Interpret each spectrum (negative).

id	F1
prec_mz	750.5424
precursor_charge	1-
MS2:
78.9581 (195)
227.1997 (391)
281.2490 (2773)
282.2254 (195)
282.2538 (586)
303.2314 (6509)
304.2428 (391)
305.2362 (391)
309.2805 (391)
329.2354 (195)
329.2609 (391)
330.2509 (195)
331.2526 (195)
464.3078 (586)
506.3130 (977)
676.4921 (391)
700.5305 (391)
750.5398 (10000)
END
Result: The ion is C41H78NNaO7P-. Likely class: Glycerophospholipids. This ion alone may not settle the call. (p = 0.95). It comes off at 2.3 min.
Peak assignments: 227.1997 C14H27O2- | 281.2490 C18H33O2- | 309.2805 C20H37O2- | 464.3078 C21H48NNaO6P- | 750.5398 precursor

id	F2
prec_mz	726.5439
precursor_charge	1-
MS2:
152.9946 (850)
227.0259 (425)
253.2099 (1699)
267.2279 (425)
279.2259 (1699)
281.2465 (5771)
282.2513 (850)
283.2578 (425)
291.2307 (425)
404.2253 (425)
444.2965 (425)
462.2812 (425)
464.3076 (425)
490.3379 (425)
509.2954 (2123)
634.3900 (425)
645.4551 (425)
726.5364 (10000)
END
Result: Ion C41H77NO7P-, likely [M-H]- of C41H78NO7P; structure open. Likely class: Glycerophospholipids. (p = 0.99). It comes off at 2.3 min.
Peak assignments: 152.9946 C3H6O5P- | 281.2465 C18H33O2- | 291.2307 C19H31O2- | 726.5364 precursor

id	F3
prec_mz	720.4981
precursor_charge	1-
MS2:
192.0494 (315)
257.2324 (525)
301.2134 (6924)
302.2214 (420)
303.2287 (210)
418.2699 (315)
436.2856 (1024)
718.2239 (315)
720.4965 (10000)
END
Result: C41H72NO7P, seen as [M-H]-: PE O-36:6. Belongs to ether phosphatidylethanolamine. It comes off at 2.4 min.
Peak assignments: 436.2856 C21H43NO6P- | 720.4965 precursor

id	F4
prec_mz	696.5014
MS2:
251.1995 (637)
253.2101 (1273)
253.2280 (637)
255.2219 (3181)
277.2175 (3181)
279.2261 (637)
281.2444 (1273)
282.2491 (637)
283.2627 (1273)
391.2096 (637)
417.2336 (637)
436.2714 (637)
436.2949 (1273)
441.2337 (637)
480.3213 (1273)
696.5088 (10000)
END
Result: Unknown. It comes off at 2.4 min.

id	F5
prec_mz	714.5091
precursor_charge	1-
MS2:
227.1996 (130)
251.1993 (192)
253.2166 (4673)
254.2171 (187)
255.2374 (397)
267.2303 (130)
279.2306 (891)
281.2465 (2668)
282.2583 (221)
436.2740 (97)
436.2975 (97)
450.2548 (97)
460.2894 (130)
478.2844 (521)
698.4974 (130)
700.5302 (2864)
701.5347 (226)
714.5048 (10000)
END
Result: Ion C39H73NO8P-, likely [M-H]- of C39H74NO8P; structure open. Likely class: Glycerophospholipids. (p = 0.93). It comes off at 2.4 min.
Peak assignments: 251.1993 C16H27O2- | 253.2166 C16H29O2- | 279.2306 C18H31O2- | 281.2465 C18H33O2- | 714.5048 precursor

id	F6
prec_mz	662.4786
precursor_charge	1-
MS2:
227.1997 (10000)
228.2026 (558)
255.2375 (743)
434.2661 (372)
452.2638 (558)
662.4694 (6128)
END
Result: Ion C35H69NO8P-, likely [M-H]- of C35H70NO8P; structure open. Likely class: Glycerophospholipids. (p = 0.96). It comes off at 2.5 min.
Peak assignments: 227.1997 C14H27O2- | 662.4694 precursor

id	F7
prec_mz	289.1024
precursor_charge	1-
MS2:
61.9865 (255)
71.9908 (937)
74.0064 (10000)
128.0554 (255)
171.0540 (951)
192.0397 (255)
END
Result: Ion C15H17N2O2S-, likely [M-H]- of C15H18N2O2S; structure open. (p = 0.95). It comes off at 2.6 min.
Peak assignments: 71.9908 C2H2NS- | 74.0064 C2H4NS-
Candidates for C15H18N2O2S [M-H]-, with the chance of each: CC1(C)CN2C(=O)C(NC(=O)Cc3ccccc3)C2S1 (in silico), p=20% | CC1SC2C(NC(=O)Cc3ccccc3)C(=O)N2C1C, p=3% | other, p=77%

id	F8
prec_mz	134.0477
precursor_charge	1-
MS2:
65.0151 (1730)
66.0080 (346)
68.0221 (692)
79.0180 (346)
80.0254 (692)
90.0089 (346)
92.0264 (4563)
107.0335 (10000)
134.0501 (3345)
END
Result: [M-H]-, C5H5N5, Nc1ncnc2[nH]cnc12, Adenine [level 2]. Compound class: Imidazopyrimidines. It comes off at 2.6 min.
Peak assignments: 65.0151 C3HN2- loss of C2H3N3 | 80.0254 C3H2N3- loss of C2H2N2 | 92.0264 C4H2N3- loss of CH2N2

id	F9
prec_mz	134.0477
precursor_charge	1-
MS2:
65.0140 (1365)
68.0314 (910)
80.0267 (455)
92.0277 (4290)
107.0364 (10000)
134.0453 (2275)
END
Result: The ion is C5H4N5-. May be an in-source fragment. (p = 1.00). It comes off at 2.7 min.
Peak assignments: 65.0140 C3HN2- loss of C2H3N3 | 80.0267 C3H2N3- loss of C2H2N2 | 107.0364 C4H3N4- loss of HCN

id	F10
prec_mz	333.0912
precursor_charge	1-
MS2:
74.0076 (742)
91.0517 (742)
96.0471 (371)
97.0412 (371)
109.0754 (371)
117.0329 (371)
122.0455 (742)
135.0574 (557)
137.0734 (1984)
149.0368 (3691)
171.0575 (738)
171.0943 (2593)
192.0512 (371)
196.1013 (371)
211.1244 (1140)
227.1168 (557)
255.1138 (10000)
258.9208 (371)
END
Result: Ion C16H17N2O4S-, likely [M-H]- of C16H18N2O4S; structure open. (p = 0.95). It comes off at 2.8 min.
Peak assignments: 74.0076 C2H4NS- | 91.0517 C2H7N2O2- | 122.0455 C3H8NO4- | 135.0574 C7H7N2O- loss of C9H10O3S | 149.0368 C7H5N2O2- loss of C9H12O2S | 171.0575 C10H7N2O- loss of C6H10O3S | 211.1244 C14H15N2- loss of C2H2O4S | 255.1138 C15H15N2O2- loss of CH2O2S
Candidates for C16H18N2O4S [M-H]-, with the chance of each: benzylpenicillenic acid, CC(C)(S)C(NC=C1N=C(Cc2ccccc2)OC1=O)C(=O)O, p=35% | Penicillin G, CC1(C)SC2C(NC(=O)Cc3ccccc3)C(=O)N2C1C(=O)O, p=19% | benzylpenillic acid, CC1(C)SC2C(C(=O)O)N=C(Cc3ccccc3)N2C1C(=O)O, p=6% | CC1(C)SC(C2N=C(Cc3ccccc3)OC2=O)NC1C(=O)O, p=4% | other, p=36%

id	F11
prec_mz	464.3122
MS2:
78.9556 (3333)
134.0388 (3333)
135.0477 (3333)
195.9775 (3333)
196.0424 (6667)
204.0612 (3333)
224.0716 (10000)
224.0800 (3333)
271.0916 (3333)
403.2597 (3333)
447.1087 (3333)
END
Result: No confident match or formula. It comes off at 2.8 min.

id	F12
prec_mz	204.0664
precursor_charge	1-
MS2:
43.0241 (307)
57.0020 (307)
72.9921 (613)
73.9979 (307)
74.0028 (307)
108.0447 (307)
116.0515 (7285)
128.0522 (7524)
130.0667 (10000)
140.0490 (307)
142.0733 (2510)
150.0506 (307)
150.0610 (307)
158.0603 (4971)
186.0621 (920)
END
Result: The ion is C11H10NO3-. (p = 0.92). It comes off at 2.9 min.
Peak assignments: 72.9921 C2HO3- loss of C9H9N | 116.0515 C8H6N- loss of C3H4O3 | 130.0667 C9H8N- loss of C2H2O3 | 158.0603 C10H8NO- loss of CH2O2

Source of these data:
Source: Homo sapiens
Mass spectrometer: ABI Sciex 6600 TripleTOF
Study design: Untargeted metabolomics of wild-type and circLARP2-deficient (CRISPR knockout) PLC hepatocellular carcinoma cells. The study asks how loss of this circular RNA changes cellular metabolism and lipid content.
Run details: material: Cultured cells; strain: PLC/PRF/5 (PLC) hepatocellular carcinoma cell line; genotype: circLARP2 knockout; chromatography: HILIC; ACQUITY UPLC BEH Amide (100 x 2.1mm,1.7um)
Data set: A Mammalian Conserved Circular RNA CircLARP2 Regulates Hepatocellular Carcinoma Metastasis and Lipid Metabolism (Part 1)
